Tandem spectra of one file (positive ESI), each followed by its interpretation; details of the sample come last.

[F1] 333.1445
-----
202.078 ... 100
301.118 ... 59 C16H17N2O4+
273.124 ... 47 C15H17N2O3+
203.084 ... 27
333.144 ... 25 C17H21N2O5+ (precursor)
283.108 ... 16 C16H15N2O3+
255.113 ... 13 C15H15N2O2+
315.135 ... 7
256.096 ... 5 C15H14NO3+
259.108 ... 5 C14H15N2O3+
97.928 ... 4
86.062 ... 3
-----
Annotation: Best ion formula, uncertain: C17H21N2O5+. RT = 337 s

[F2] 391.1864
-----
391.185 ... 100 C20H27N2O6+ (precursor)
257.128 ... 58 C15H17N2O2+
202.078 ... 33
373.175 ... 23 C20H25N2O5+
242.105 ... 6 C14H14N2O2+•
203.082 ... 6
81.033 ... 5 C5H5O+
99.044 ... 3 C5H7O2+
241.133 ... 3 C15H17N2O+
69.033 ... 2 C4H5O+
149.023 ... 2
373.203 ... 2
154.848 ... 2
187.232 ... 1
71.049 ... 1
-----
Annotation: C20H27N2O6+; most likely C20H26N2O6 as [M+H]+. No structure assigned. RT = 344 s

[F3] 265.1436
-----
191.070 ... 100 C11H11O3+
265.143 ... 100 C15H21O4+ (precursor)
202.078 ... 97
247.133 ... 68 C15H19O3+
229.122 ... 32 C15H17O2+
209.081 ... 23 C11H13O4+
203.085 ... 16
187.112 ... 15 C13H15O+
205.122 ... 11 C13H17O2+
163.076 ... 8 C10H11O2+
178.123 ... 7
93.070 ... 7 C7H9+
219.138 ... 6 C14H19O2+
201.128 ... 6 C14H17O+
109.101 ... 6 C8H13+
107.085 ... 6 C8H11+
123.081 ... 5 C8H11O+
121.101 ... 5 C9H13+
179.070 ... 5 C10H11O3+
109.065 ... 5 C7H9O+
211.111 ... 4 C15H15O+
159.116 ... 4 C12H15+
101.059 ... 4 C5H9O2+
147.117 ... 4 C11H15+
189.091 ... 4 C12H13O2+
147.080 ... 4
137.096 ... 4
81.070 ... 4
207.101 ... 4
163.112 ... 4
99.044 ... 3
183.117 ... 3
85.065 ... 3
139.075 ... 3
125.059 ... 3
149.043 ... 3
-----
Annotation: C15H21O4+; most likely C15H20O4 as [M+H]+. No structure assigned. RT = 345 s

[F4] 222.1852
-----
204.175 ... 100 C14H22N+
222.185 ... 29 C14H24NO+ (precursor)
202.078 ... 13
176.144 ... 2
-----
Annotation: C14H24NO+; most likely C14H23NO as [M+H]+. No structure assigned. RT = 353 s

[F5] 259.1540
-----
259.154 ... 100 C13H23O5+ (precursor)
125.096 ... 94 C8H13O+
97.101 ... 53 C7H13+
203.128 ... 53 C10H19O4+
189.112 ... 51
107.086 ... 20 C8H11+
202.078 ... 18
153.091 ... 16 C9H13O2+
135.080 ... 14 C9H11O+
83.085 ... 14 C6H11+
171.102 ... 13
57.033 ... 8 C3H5O+
67.054 ... 8 C5H7+
157.122 ... 7 C9H17O2+
55.054 ... 6 C4H7+
81.070 ... 5 C6H9+
93.070 ... 5 C7H9+
79.054 ... 4 C6H7+
109.101 ... 4
69.033 ... 3 C4H5O+
143.107 ... 3
185.117 ... 3 C10H17O3+
69.070 ... 3 C5H9+
203.083 ... 3
-----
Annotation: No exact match. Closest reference: Diethyl 2-methyl-3-oxosuccinate, CCOC(=O)C(=O)C(C)C(=O)OCC ([M+H]+ 203.0914), shifted by +56.0626 (+C4H8). (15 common, 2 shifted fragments) Likely C13H22O5, observed as [M+H]+. The scaffold is a hypothesis. RT = 357 s

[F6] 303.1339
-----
257.129 ... 100 C15H17N2O2+
303.134 ... 42 C16H19N2O4+ (precursor)
202.078 ... 28
285.123 ... 16 C16H17N2O3+
229.134 ... 7 C14H17N2O+
259.144 ... 4 C15H19N2O2+
203.084 ... 4
243.114 ... 2
-----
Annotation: C16H19N2O4+; most likely C16H18N2O4 as [M+H]+. No structure assigned. RT = 367 s.
Chance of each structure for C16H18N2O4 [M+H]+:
- C=CC1=C(C)C(=CC2=C(C)C(CCC(=O)O)C(=O)N2)NC1=O 0.10
- CCC1=C(C)C(=O)NC1=CC1=NC(=O)C(CCC(=O)O)=C1C (in silico) 0.07
- other 0.83

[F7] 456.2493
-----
202.078 ... 100
456.249 ... 84 C25H34N3O5+ (precursor)
394.202 ... 28 C24H28NO4+
203.083 ... 18
439.223 ... 16 C25H31N2O5+
411.228 ... 11 C24H31N2O4+
303.134 ... 8 C16H19N2O4+
421.211 ... 5 C25H29N2O4+
422.196 ... 4
285.122 ... 4
234.117 ... 3
151.954 ... 3
126.155 ... 3
148.078 ... 3
230.175 ... 3
-----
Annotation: Level 4: C25H34N3O5+. RT = 368 s

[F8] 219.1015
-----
219.102 ... 100 C13H15O3+ (precursor)
157.101 ... 96 C12H13+
175.112 ... 93 C12H15O+
201.091 ... 92 C13H13O2+
142.078 ... 16 C11H10+•
173.096 ... 14 C12H13O+
202.078 ... 13
183.081 ... 6 C13H11O+
145.101 ... 4 C11H13+
131.085 ... 4
203.086 ... 2
119.085 ... 2
-----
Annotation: Ion formula C13H15O3+; adduct and structure open. RT = 369 s

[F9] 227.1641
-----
109.101 ... 100 C8H13+
127.112 ... 32 C8H15O+
149.133 ... 25 C11H17+
191.143 ... 25 C13H19O+
133.101 ... 17 C10H13+
209.154 ... 16 C13H21O2+
173.133 ... 11 C13H17+
121.101 ... 11 C9H13+
202.078 ... 8
107.086 ... 7 C8H11+
71.049 ... 7 C4H7O+
151.112 ... 5 C10H15O+
85.065 ... 5 C5H9O+
93.070 ... 4
147.117 ... 4
83.049 ... 4
135.080 ... 3
139.112 ... 2
123.081 ... 2
95.086 ... 2
69.070 ... 2
67.054 ... 2
97.065 ... 2
-----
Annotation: C13H23O3+; most likely C13H22O3 as [M+H]+. No structure assigned. RT = 369 s

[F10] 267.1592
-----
109.101 ... 100 C8H13+
202.078 ... 82
267.158 ... 59 C15H23O4+ (precursor)
249.149 ... 54 C15H21O3+
189.127 ... 38 C13H17O+
207.138 ... 28 C13H19O2+
127.112 ... 18 C8H15O+
221.154 ... 17 C14H21O2+
203.084 ... 15
231.138 ... 13 C15H19O2+
123.081 ... 12 C8H11O+
161.133 ... 12 C12H17+
209.118 ... 10 C12H17O3+
121.102 ... 8 C9H13+
95.085 ... 7 C7H11+
111.044 ... 7 C6H7O2+
107.086 ... 7 C8H11+
169.086 ... 7 C9H13O3+
93.070 ... 6 C7H9+
249.205 ... 6
209.079 ... 6
105.070 ... 6 C8H9+
109.065 ... 6 C7H9O+
183.102 ... 5 C10H15O3+
147.080 ... 5 C10H11O+
133.102 ... 5 C10H13+
85.065 ... 5 C5H9O+
203.144 ... 5 C14H19O+
139.076 ... 5 C8H11O2+
191.107 ... 5 C12H15O2+
179.105 ... 4
151.111 ... 4
213.128 ... 4
113.060 ... 4
119.085 ... 4
167.107 ... 3
-----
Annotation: Ion formula C15H23O4+; adduct and structure open. RT = 375 s

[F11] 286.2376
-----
158.117 ... 100 C8H16NO2+
140.107 ... 21 C8H14NO+
286.237 ... 12 C16H32NO3+ (precursor)
202.078 ... 8
95.085 ... 5 C7H11+
97.101 ... 3
-----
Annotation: C16H32NO3+; most likely C16H31NO3 as [M+H]+. No structure assigned. RT = 377 s

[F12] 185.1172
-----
97.101 ... 100 C7H13+
125.096 ... 80 C8H13O+
83.086 ... 38 C6H11+
107.085 ... 31 C8H11+
55.054 ... 30 C4H7+
135.080 ... 11 C9H11O+
67.054 ... 10 C5H7+
81.070 ... 9 C6H9+
93.070 ... 8 C7H9+
79.054 ... 8 C6H7+
69.033 ... 7 C4H5O+
69.070 ... 6 C5H9+
153.091 ... 6 C9H13O2+
117.980 ... 5
185.116 ... 5 C10H17O3+ (precursor)
83.049 ... 3
111.080 ... 3
55.018 ... 3
157.122 ... 3
59.049 ... 2
-----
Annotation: Ion formula C10H17O3+; adduct and structure open. RT = 396 s

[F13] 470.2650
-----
470.265 ... 100 C26H36N3O5+ (precursor)
202.078 ... 34
408.217 ... 32 C25H30NO4+
453.238 ... 21 C26H33N2O5+
317.150 ... 19 C17H21N2O4+
285.123 ... 12 C16H17N2O3+
257.129 ... 12 C15H17N2O2+
421.212 ... 10 C25H29N2O4+
425.243 ... 8 C25H33N2O4+
203.084 ... 6
393.217 ... 3 C24H29N2O3+
376.190 ... 3 C24H26NO3+
365.186 ... 2 C22H25N2O3+
436.212 ... 2
380.221 ... 2 C24H30NO3+
460.227 ... 1
352.912 ... 1
365.222 ... 1
51.028 ... 1
212.044 ... 1
357.107 ... 1
63.951 ... 1
-----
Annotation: Ion formula C26H36N3O5+; adduct and structure open. RT = 397 s

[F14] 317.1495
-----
202.078 ... 100
257.129 ... 53 C15H17N2O2+
203.084 ... 19
289.155 ... 10 C16H21N2O3+
229.134 ... 10 C14H17N2O+
285.124 ... 9 C16H17N2O3+
299.139 ... 8 C17H19N2O3+
317.153 ... 6 C17H21N2O4+ (precursor)
155.070 ... 4
271.144 ... 3
207.010 ... 3
100.134 ... 3
-----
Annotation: Best ion formula, uncertain: C17H21N2O4+. RT = 398 s

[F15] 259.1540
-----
245.138 ... 100 C12H21O5+
202.078 ... 32
121.101 ... 24 C9H13+
227.128 ... 21 C12H19O4+
163.112 ... 17 C11H15O+
139.112 ... 13 C9H15O+
185.118 ... 9 C10H17O3+
135.117 ... 9 C10H15+
181.122 ... 9 C11H17O2+
191.107 ... 8 C12H15O2+
203.083 ... 7
145.101 ... 6 C11H13+
81.070 ... 5 C6H9+
149.096 ... 4 C10H13O+
259.155 ... 4 C13H23O5+ (precursor)
111.117 ... 4 C8H15+
173.096 ... 4
209.117 ... 3
95.086 ... 3
107.049 ... 3
93.070 ... 3
69.070 ... 2
131.086 ... 2
139.076 ... 2
119.086 ... 2
79.054 ... 2
125.060 ... 2
-----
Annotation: C13H23O5+; most likely C13H22O5 as [M+H]+. No structure assigned. RT = 398 s

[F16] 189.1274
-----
189.127 ... 100 C13H17O+ (precursor)
171.117 ... 16 C13H15+
174.104 ... 7 C12H14O+•
161.133 ... 6 C12H17+
147.117 ... 6 C11H15+
119.086 ... 5 C9H11+
147.080 ... 4 C10H11O+
133.101 ... 3 C10H13+
161.096 ... 2 C11H13O+
156.093 ... 2 C12H12+•
145.101 ... 2 C11H13+
69.033 ... 2 C4H5O+
153.959 ... 1
143.086 ... 1 C11H11+
159.969 ... 1
128.108 ... 1
93.070 ... 1 C7H9+
106.905 ... 1
105.070 ... 1 C8H9+
44.937 ... 1
-----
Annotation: Ion formula C13H17O+; adduct and structure open. RT = 419 s

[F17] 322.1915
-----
322.191 ... 100 C20H24N3O+ (precursor)
202.078 ... 27
100.112 ... 18 C6H14N+
195.091 ... 7 C13H11N2+
203.084 ... 4
290.210 ... 1
160.112 ... 1
304.227 ... 1
161.057 ... 1
312.108 ... 1
-----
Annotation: Best ion formula, uncertain: C20H24N3O+. RT = 432 s

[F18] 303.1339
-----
257.129 ... 100 C15H17N2O2+
202.078 ... 91
163.112 ... 61 C11H15O+
303.135 ... 34 C16H19N2O4+ (precursor)
291.170 ... 29
285.124 ... 22 C16H17N2O3+
135.117 ... 18 C10H15+
265.141 ... 16
183.138 ... 14
203.084 ... 12
229.134 ... 11 C14H17N2O+
107.086 ... 10 C8H11+
97.065 ... 9 C6H9O+
165.128 ... 9
164.115 ... 8
282.165 ... 6
123.117 ... 5 C9H15+
243.159 ... 5
95.086 ... 5 C7H11+
121.101 ... 4 C9H13+
93.070 ... 4
225.184 ... 4
259.144 ... 4
292.171 ... 3
123.081 ... 3
239.113 ... 3
167.142 ... 3
186.239 ... 2
195.248 ... 2
181.124 ... 2
-----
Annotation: C16H19N2O4+; most likely C16H18N2O4 as [M+H]+. No structure assigned. RT = 439 s

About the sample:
Listed for the study as a whole: Synechococcus, environmental samples
MS platform: Orbitrap Exploris 480
Sample metadata: method: Pos mode, MS2, Orbitrap Exploris 480, C18; material: algal extract only
Project: DOM Interlab Ring Trial LCMS - Lab 26
Tags: LCMS, DOM, Algal, Interlab
MassIVE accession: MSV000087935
